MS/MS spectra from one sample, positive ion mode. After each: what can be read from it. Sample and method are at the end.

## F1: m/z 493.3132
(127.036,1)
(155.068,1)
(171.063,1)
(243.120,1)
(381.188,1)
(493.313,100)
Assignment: Ion C26H46NaO7+, likely [M+Na]+ of C26H46O7; structure open. Retention 18.8 min.
Ranked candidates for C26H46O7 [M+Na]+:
CC(C)(C)CC(C)(C)c1ccc(OCCOCCOCCOCCOCCOCCO)cc1 (0.47)
something else (0.53)
Annotated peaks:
127.036 C4H8NaO3+
155.068 C6H12NaO3+
171.063 C6H12NaO4+
243.120 C10H20NaO5+
381.188 C18H30NaO7+
493.313 precursor

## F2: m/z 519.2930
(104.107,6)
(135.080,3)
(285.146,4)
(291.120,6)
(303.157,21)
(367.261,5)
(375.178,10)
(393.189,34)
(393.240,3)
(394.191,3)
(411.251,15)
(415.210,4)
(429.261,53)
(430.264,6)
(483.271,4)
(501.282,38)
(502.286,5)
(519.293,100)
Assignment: Ion C27H44NaO8+, likely [M+Na]+ of C27H44O8; structure open. Retention 18.4 min.
Annotated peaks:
135.080 C9H11O+
285.146 C16H22NaO3+
291.120 C14H20NaO5+
303.157 C16H24NaO4+
367.261 C23H36NaO2+
375.178 C19H28NaO6+
393.189 C19H30NaO7+
411.251 C24H36NaO4+
415.210 C22H32NaO6+
429.261 C24H38NaO5+ (C3H6O3 lost)
501.282 C27H42NaO7+ (H2O lost)
519.293 precursor

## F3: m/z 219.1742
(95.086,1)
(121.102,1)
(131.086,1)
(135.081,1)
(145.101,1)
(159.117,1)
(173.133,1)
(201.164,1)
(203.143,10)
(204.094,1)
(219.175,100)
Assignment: Ion formula C15H23O+; adduct and structure open. Retention 19.2 min.
Annotated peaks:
95.086 C7H11+
121.102 C9H13+ (C6H10O lost)
131.086 C10H11+ (C5H12O lost)
135.081 C9H11O+ (C6H12 lost)
145.101 C11H13+ (C4H10O lost)
159.117 C12H15+ (C3H8O lost)
173.133 C13H17+ (C2H6O lost)
201.164 C15H21+ (H2O lost)
203.143 C14H19O+ (CH4 lost)
219.175 precursor

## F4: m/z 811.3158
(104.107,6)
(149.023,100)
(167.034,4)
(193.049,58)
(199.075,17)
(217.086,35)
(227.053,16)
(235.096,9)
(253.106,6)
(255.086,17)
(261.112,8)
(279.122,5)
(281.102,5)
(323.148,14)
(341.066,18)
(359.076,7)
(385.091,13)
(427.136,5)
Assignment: Unknown. Retention 18.7 min.

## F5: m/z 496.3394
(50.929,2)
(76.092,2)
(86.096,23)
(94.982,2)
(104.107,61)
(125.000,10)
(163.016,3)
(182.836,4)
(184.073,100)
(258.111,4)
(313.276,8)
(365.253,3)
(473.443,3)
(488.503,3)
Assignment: Fragments are those of a lysophosphatidylcholine. Mass fits LPC 16:0, C24H50NO7P, as [M+H]+. Retention 18.2 min.
Annotated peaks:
86.096 C5H12N+
104.107 C5H14NO+
125.000 C2H6O4P+
184.073 C5H15NO4P+

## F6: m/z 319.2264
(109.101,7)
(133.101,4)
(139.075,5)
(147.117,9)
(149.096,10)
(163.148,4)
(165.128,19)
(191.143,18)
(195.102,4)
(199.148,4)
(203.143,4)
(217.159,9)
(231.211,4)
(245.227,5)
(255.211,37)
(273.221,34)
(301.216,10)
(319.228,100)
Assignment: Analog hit: 7-hydroxy-1,4a-dimethyl-9-oxo-7-propan-2-yl-2,3,4,4b,5,6,10,10a-octahydrophenanthrene-1-carboxylic acid | CC(C)C1(O)C=C2C(=O)CC3C(C)(C(=O)O)CCCC3(C)C2CC1 | [M+H-H2O]+ | delta +2.0157 | +H2. 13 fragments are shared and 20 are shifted. That gives C20H31O3+. Suggests two more hydrogens (a reduced form). Treat the relationship as a lead only. Retention 18.6 min.
Annotated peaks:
109.101 C8H13+
133.101 C10H13+
139.075 C8H11O2+
147.117 C11H15+
149.096 C10H13O+
163.148 C12H19+
165.128 C11H17O+
191.143 C13H19O+
199.148 C15H19+
203.143 C14H19O+
217.159 C15H21O+
231.211 C17H27+ (C3H4O3 lost)
245.227 C18H29+ (C2H2O3 lost)
255.211 C19H27+ (CH2O2 + H2O lost)
273.221 C19H29O+ (CH2O2 lost)
301.216 C20H29O2+ (H2O lost)
319.228 precursor

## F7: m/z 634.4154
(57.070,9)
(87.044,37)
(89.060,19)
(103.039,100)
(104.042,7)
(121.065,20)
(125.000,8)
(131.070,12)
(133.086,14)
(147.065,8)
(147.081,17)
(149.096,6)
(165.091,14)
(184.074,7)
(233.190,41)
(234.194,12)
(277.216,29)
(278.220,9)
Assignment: Ion C32H60NO11+, likely [M+NH4]+ of C32H56O11; structure open. Retention 18.8 min.
Ranked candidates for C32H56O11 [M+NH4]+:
CC(C)(C)CC(C)(C)c1ccc(OCCOCCOCCOCCOCCOCCOCCOCCOCC(=O)O)cc1 (in silico) (0.09)
CCCCCCCCc1ccccc1OCCOCCOCCOCCOCCOCCOCCOCCOCC(=O)O (0.06)
CCCCCCCCc1ccc(OCCOCCOCCOCCOCCOCCOCCOCCOCC(=O)O)cc1 (0.03)
something else (0.82)
Annotated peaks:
57.070 C4H9+
87.044 C4H7O2+
89.060 C4H9O2+
103.039 C4H7O3+
121.065 C8H9O+
131.070 C6H11O3+
133.086 C6H13O3+
147.065 C6H11O4+
147.081 C10H11O+
149.096 C10H13O+
165.091 C10H13O2+
233.190 C16H25O+
277.216 C18H29O2+

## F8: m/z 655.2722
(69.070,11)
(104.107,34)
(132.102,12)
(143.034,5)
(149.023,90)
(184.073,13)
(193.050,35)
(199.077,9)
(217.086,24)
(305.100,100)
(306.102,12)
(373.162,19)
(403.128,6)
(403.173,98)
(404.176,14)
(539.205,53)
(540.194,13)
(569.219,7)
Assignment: Ion C33H44NaO12+, likely [M+Na]+ of C33H44O12; structure open. Retention 18.1 min.
Annotated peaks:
69.070 C5H9+
143.034 C6H7O4+
149.023 C8H5O3+
184.073 C9H12O4+•
193.050 C10H9O4+
217.086 C13H13O3+
305.100 C14H18NaO6+
373.162 C19H26NaO6+
403.173 C20H28NaO7+

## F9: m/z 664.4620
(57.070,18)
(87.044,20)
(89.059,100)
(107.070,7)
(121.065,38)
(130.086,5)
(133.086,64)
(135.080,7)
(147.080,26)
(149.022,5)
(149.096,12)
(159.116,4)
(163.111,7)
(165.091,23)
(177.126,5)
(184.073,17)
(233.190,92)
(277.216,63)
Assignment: Ion C34H66NO11+, likely [M+NH4]+ of C34H62O11; structure open. Retention 18.7 min.
Ranked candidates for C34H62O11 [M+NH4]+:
Oxtoxynol-10, CC(C)(C)CC(C)(C)c1ccc(OCCOCCOCCOCCOCCOCCOCCOCCOCCOCCO)cc1 (0.48)
CCCCCCCCc1ccc(OCCOCCOCCOCCOCCOCCOCCOCCOCCOCCO)cc1 (0.10)
something else (0.42)
Annotated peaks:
57.070 C4H9+
87.044 C4H7O2+
89.059 C4H9O2+
107.070 C4H11O3+
121.065 C8H9O+
133.086 C6H13O3+
135.080 C9H11O+
147.080 C10H11O+
149.022 C8H5O3+
149.096 C10H13O+
159.116 C12H15+
163.111 C11H15O+
165.091 C10H13O2+
177.126 C12H17O+
184.073 C9H12O4+•
233.190 C16H25O+
277.216 C18H29O2+

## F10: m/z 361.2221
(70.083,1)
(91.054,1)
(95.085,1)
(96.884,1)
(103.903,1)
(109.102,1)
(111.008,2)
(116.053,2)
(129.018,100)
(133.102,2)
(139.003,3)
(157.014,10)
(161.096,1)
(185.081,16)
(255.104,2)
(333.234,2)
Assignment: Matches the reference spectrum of Tributyl citrate. Formula C18H32O7, ion [M+H]+, structure CCCCOC(=O)CC(O)(CC(=O)OCCCC)C(=O)OCCCC. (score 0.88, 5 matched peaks). Retention 19.2 min.
Annotated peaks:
111.008 C5H3O3+
129.018 C5H5O4+
157.014 C6H5O5+
185.081 C9H13O4+

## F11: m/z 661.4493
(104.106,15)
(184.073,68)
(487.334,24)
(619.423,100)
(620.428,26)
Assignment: No confident match or formula. Retention 19.1 min.

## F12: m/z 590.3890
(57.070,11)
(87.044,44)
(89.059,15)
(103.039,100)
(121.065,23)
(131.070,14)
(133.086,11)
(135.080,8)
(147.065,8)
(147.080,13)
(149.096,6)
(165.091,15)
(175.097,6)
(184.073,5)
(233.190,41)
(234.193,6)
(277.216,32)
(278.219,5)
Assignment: Ion C30H56NO10+, likely [M+NH4]+ of C30H52O10; structure open. Likely class: Benzene and substituted derivatives. Retention 18.8 min.
Ranked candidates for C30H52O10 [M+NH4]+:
CC(C)(C)CC(C)(C)c1ccc(OCCOCCOCCOCCOCCOCCOCCOCC(=O)O)cc1 (in silico) (0.18)
CCCCCCCCc1ccc(OCCOCCOCCOCCOCCOCCOCCOCC(=O)O)cc1 (0.07)
something else (0.75)
Annotated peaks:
57.070 C4H9+
87.044 C4H7O2+
89.059 C4H9O2+
103.039 C4H7O3+
121.065 C8H9O+
131.070 C6H11O3+
133.086 C6H13O3+
135.080 C9H11O+
147.065 C6H11O4+
147.080 C10H11O+
149.096 C10H13O+
165.091 C10H13O2+
175.097 C8H15O4+
233.190 C16H25O+
277.216 C18H29O2+

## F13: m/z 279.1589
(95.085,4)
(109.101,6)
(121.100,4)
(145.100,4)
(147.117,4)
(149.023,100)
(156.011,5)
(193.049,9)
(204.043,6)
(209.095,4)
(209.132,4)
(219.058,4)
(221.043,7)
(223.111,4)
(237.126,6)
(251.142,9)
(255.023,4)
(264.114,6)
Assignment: Ion C16H23O4+, likely [M+H]+ of C16H22O4; structure open. Likely class: Benzene and substituted derivatives. Retention 19.4 min.
Ranked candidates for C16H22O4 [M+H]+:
Dibutyl phthalate, CCCCOC(=O)c1ccccc1C(=O)OCCCC (0.10)
Octyl hydrogen phthalate, CCCCCCCCOC(=O)c1ccccc1C(=O)O (0.04)
Diisobutyl phthalate, CC(C)COC(=O)c1ccccc1C(=O)OCC(C)C (0.03)
something else (0.83)
Annotated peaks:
109.101 C8H13+
121.100 C9H13+
149.023 C8H5O3+
193.049 C10H9O4+ (C6H14 lost)
209.095 C15H13O+ (CH10O3 lost)

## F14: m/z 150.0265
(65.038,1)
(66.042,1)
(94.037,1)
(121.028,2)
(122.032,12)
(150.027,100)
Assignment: Unassigned. Retention 19.3 min.

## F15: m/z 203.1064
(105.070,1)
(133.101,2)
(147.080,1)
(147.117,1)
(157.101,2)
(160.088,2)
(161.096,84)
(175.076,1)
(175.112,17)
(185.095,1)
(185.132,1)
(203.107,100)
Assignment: Ion formula C13H15O2+; adduct and structure open. Retention 18.7 min.
Annotated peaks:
161.096 C11H13O+ (C2H2O lost)
175.112 C12H15O+ (CO lost)
203.107 precursor

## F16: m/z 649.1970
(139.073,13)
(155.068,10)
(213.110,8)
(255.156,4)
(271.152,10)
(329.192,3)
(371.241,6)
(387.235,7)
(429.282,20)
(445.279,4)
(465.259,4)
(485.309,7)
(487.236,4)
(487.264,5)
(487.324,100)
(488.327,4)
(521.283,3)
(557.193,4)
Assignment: Unknown. Retention 19.0 min.

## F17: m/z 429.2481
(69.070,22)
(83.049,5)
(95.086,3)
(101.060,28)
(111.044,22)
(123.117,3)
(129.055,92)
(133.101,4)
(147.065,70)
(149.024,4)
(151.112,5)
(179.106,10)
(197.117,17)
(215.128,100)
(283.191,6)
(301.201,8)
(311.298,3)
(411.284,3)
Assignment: Ion formula C22H37O8+; adduct and structure open. Retention 18.5 min.
Annotated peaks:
69.070 C5H9+
83.049 C5H7O+
101.060 C5H9O2+
111.044 C6H7O2+
129.055 C6H9O3+
133.101 C10H13+
147.065 C6H11O4+
151.112 C10H15O+
179.106 C11H15O2+
197.117 C11H17O3+
215.128 C11H19O4+
283.191 C16H27O4+
301.201 C16H29O5+

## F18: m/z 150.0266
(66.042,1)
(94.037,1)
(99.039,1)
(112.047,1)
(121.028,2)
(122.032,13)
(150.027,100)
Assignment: Not annotated. Retention 19.3 min.

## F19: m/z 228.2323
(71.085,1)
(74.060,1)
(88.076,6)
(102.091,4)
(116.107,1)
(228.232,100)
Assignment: Tetradecanamide, CCCCCCCCCCCCCC(N)=O or a close isomer (C14H29NO, [M+H]+). Retention 19.3 min.
Ranked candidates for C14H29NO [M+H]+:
Tetradecanamide, CCCCCCCCCCCCCC(N)=O (0.91)
something else (0.09)
Annotated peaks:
71.085 C5H11+
74.060 C3H8NO+
88.076 C4H10NO+
102.091 C5H12NO+
116.107 C6H14NO+
228.232 precursor

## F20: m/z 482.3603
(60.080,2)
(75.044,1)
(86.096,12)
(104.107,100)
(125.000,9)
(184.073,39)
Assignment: Lipid LPC O-16:0 (C24H52NO6P, [M+H]+), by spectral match. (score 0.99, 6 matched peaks). Retention 18.5 min.
Annotated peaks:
60.080 C3H10N+
75.044 C3H7O2+
86.096 C5H12N+
104.107 C5H14NO+
125.000 C2H6O4P+
184.073 C5H15NO4P+

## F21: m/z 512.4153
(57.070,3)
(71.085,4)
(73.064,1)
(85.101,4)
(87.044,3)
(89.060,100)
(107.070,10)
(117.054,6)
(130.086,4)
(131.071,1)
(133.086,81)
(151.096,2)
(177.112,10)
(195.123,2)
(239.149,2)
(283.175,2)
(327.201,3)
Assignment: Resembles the [M+NH4]+ spectrum of Polidocanol (CCCCCCCCCCCCOCCOCCOCCOCCOCCOCCOCCOCCOCCO, m/z 600.4681); the precursor differs by -C4H8O2. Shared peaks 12, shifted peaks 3. Ion C26H58NO8+, neutral C26H54O8. The link is tentative. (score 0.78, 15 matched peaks). Retention 19.1 min.
Annotated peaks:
57.070 C4H9+
71.085 C5H11+
73.064 C4H9O+
85.101 C6H13+
87.044 C4H7O2+
89.060 C4H9O2+
107.070 C4H11O3+
131.071 C6H11O3+
133.086 C6H13O3+
151.096 C6H15O4+
177.112 C8H17O4+
195.123 C8H19O5+
239.149 C10H23O6+
283.175 C12H27O7+
327.201 C14H31O8+

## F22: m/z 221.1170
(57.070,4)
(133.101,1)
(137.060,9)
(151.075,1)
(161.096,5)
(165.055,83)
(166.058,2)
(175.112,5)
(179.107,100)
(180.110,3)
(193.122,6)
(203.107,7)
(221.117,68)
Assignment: Ion formula C13H17O3+; adduct and structure open. Retention 18.6 min.
Annotated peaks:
137.060 C8H9O2+ (C5H8O lost)
161.096 C11H13O+ (C2H4O2 lost)
165.055 C9H9O3+ (C4H8 lost)
175.112 C12H15O+ (CH2O2 lost)
179.107 C11H15O2+ (C2H2O lost)
193.122 C12H17O2+ (CO lost)
203.107 C13H15O2+ (H2O lost)
221.117 precursor

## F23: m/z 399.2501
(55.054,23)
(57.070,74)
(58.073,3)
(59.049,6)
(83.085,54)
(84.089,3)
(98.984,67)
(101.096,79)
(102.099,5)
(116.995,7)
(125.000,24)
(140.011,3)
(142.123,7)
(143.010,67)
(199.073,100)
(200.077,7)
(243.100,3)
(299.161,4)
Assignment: [M+H]+ of Tri(butoxyethyl)phosphate (C18H39O7P); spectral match. CCCCOCCOP(=O)(OCCOCCCC)OCCOCCCC. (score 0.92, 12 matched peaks). Retention 18.9 min.
Annotated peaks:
55.054 C4H7+
57.070 C4H9+
59.049 C3H7O+
83.085 C6H11+
98.984 H4O4P+
101.096 C6H13O+
125.000 C2H6O4P+
143.010 C2H8O5P+
199.073 C6H16O5P+
299.161 C12H28O6P+

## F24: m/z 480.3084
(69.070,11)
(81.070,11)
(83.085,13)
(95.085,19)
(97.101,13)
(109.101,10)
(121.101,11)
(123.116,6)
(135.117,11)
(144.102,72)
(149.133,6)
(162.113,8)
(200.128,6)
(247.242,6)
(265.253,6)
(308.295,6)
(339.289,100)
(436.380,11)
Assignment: [M+H]+ of LPE 18:1, C23H46NO7P (rule-based lipid annotation). Retention 18.3 min.
Annotated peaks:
69.070 C5H9+
81.070 C6H9+
83.085 C6H11+
95.085 C7H11+
97.101 C7H13+
109.101 C8H13+
121.101 C9H13+
123.116 C9H15+
135.117 C10H15+
144.102 C7H14NO2+
149.133 C11H17+
162.113 C7H16NO3+
200.128 C10H18NO3+
247.242 C18H31+
265.253 C18H33O+
308.295 C20H38NO+
339.289 C21H39O3+

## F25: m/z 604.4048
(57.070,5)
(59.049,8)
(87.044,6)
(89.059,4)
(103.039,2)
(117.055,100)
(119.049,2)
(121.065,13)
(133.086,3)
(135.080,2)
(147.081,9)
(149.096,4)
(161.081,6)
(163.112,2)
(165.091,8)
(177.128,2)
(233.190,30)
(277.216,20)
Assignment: Ion C31H58NO10+, likely [M+NH4]+ of C31H54O10; structure open. Likely class: Benzene and substituted derivatives. Retention 19.6 min.
Ranked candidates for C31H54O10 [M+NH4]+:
COC(=O)COCCOCCOCCOCCOCCOCCOCCOc1ccc(C(C)(C)CC(C)(C)C)cc1 (in silico) (0.17)
CCCCCCCCc1ccc(OCCOCCOCCOCCOCCOCCOCCOCC(=O)OC)cc1 (0.10)
something else (0.73)
Annotated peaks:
57.070 C4H9+
59.049 C3H7O+
87.044 C4H7O2+
117.055 C5H9O3+
121.065 C8H9O+
147.081 C10H11O+
161.081 C7H13O4+
165.091 C10H13O2+
233.190 C16H25O+
277.216 C18H29O2+

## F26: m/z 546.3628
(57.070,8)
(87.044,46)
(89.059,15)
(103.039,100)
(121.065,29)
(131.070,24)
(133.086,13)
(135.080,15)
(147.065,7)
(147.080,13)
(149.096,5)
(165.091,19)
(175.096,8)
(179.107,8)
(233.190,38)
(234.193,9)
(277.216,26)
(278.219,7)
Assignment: Ion C28H52NO9+, likely [M+NH4]+ of C28H48O9; structure open. Retention 18.8 min.
Ranked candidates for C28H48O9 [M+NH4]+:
CC(C)(C)CC(C)(C)c1ccc(OCCOCCOCCOCCOCCOCCOCC(=O)O)cc1 (in silico) (0.22)
CCCCCCCCc1ccc(OCCOCCOCCOCCOCCOCCOCC(=O)O)cc1 (0.06)
something else (0.72)
Annotated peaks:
57.070 C4H9+
87.044 C4H7O2+
89.059 C4H9O2+
103.039 C4H7O3+
121.065 C8H9O+
131.070 C6H11O3+
133.086 C6H13O3+
135.080 C9H11O+
147.065 C6H11O4+
147.080 C10H11O+
149.096 C10H13O+
165.091 C10H13O2+
175.096 C8H15O4+
179.107 C11H15O2+
233.190 C16H25O+
277.216 C18H29O2+

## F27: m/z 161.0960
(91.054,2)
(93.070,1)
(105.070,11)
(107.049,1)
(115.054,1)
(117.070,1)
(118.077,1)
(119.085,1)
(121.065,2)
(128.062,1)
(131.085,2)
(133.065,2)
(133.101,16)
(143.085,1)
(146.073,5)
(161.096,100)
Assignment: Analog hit: 4-Phenyl-3-buten-2-one | CC(=O)C=Cc1ccccc1 | [M+H]+ | delta +14.0157 | +CH2. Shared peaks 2, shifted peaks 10. That gives C11H12O ([M+H]+). Suggests one more CH2 (methylated form or homolog). The scaffold is a hypothesis. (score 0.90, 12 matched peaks). Retention 18.7 min.
Annotated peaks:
91.054 C7H7+ (C4H6O lost)
93.070 C7H9+ (C4H4O lost)
105.070 C8H9+ (C3H4O lost)
107.049 C7H7O+ (C4H6 lost)
115.054 C9H7+ (C2H6O lost)
117.070 C9H9+ (C2H4O lost)
119.085 C9H11+ (C2H2O lost)
121.065 C8H9O+ (C3H4 lost)
131.085 C10H11+ (CH2O lost)
133.101 C10H13+ (CO lost)
143.085 C11H11+ (H2O lost)
146.073 C10H10O+•
161.096 precursor

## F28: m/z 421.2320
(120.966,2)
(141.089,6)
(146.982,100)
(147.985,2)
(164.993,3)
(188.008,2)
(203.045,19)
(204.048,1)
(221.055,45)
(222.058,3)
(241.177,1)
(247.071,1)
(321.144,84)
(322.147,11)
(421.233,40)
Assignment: Ion C18H39NaO7P+, likely [M+Na]+ of C18H39O7P; structure open. Retention 18.9 min.
Ranked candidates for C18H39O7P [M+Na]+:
Tri(butoxyethyl)phosphate, CCCCOCCOP(=O)(OCCOCCCC)OCCOCCCC (0.17)
something else (0.83)
Annotated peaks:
141.089 C6H14NaO2+
146.982 C2H5NaO4P+
203.045 C6H13NaO4P+
221.055 C6H15NaO5P+
321.144 C12H27NaO6P+
421.233 precursor

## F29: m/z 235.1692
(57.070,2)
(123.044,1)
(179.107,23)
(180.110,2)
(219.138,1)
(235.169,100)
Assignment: 3,5-Ditert-butyl-4-hydroxybenzaldehyde, CC(C)(C)c1cc(C=O)cc(C(C)(C)C)c1O; C15H22O2, [M+H]+. No standard was run. Retention 18.5 min.
Ranked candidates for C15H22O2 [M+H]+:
3,5-Ditert-butyl-4-hydroxybenzaldehyde, CC(C)(C)c1cc(C=O)cc(C(C)(C)C)c1O (0.91)
3,5-Di-tert-butylsalicylaldehyde, CC(C)(C)c1cc(C=O)c(O)c(C(C)(C)C)c1 (0.05)
something else (0.04)
Annotated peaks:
57.070 C4H9+ (*C(C)(C)C)
179.107 C11H15O2+ (*c1cc(C=O)cc(C(C)(C)C)c1O)
235.169 precursor

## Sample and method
Source given for the study: environmental samples
MS platform: Q Exactive
Preparation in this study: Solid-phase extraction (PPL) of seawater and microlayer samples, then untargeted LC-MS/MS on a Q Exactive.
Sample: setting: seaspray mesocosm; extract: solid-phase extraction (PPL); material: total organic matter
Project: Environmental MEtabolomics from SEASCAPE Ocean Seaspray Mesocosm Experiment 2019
